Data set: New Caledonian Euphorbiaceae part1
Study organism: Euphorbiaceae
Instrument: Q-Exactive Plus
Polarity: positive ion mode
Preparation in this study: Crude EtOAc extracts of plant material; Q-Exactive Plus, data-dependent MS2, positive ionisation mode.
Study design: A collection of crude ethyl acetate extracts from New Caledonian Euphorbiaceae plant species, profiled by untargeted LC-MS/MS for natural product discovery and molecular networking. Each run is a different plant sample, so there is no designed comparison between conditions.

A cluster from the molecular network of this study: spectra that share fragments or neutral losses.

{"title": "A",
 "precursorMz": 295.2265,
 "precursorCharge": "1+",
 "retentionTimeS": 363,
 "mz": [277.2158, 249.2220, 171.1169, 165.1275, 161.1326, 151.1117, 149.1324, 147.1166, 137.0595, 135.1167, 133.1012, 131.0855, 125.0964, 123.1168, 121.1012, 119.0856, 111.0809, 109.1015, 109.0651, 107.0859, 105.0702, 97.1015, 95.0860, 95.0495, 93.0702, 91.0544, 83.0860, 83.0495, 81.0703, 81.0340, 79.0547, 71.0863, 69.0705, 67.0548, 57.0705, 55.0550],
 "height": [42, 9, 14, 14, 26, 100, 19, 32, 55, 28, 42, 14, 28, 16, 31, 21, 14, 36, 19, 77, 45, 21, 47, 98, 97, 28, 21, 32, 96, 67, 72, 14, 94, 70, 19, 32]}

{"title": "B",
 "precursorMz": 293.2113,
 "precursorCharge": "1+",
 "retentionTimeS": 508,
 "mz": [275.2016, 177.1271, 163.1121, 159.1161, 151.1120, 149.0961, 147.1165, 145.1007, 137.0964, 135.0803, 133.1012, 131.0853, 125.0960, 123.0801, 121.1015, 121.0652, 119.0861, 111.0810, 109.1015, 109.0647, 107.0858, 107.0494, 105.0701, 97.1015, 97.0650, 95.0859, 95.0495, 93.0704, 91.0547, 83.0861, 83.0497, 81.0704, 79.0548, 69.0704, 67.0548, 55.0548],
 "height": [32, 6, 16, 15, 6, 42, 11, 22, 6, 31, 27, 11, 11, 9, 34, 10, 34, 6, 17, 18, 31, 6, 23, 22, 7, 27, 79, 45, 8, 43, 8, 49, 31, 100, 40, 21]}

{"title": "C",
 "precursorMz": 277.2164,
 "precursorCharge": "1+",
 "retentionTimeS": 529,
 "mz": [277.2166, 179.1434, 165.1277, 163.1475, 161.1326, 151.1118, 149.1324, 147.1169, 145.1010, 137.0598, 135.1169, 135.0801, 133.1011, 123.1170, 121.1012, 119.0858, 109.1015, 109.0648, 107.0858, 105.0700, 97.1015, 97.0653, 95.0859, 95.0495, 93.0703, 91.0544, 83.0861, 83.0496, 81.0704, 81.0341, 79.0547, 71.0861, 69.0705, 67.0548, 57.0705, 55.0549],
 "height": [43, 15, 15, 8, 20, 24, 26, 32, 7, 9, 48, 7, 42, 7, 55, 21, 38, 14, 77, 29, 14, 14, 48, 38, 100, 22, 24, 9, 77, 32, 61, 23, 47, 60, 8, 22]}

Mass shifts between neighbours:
A - C: 18.0101 (+H2O)
A - B: 2.0152 (+H2)

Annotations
A: FA 18:3;O, C18H30O3, [M+H]+ (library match). (fatty acid)
C: Main product ions: 93.0703 C7H9+, 81.0704 C6H9+. Lipid FA 18:3;O (C18H30O3, [M+H-H2O]+), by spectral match. Belongs to fatty acid.
B: [M+H-H2O]+ of FA 18:3;O2, C18H30O4; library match, given at the level the spectrum supports. Compound class: fatty acid.
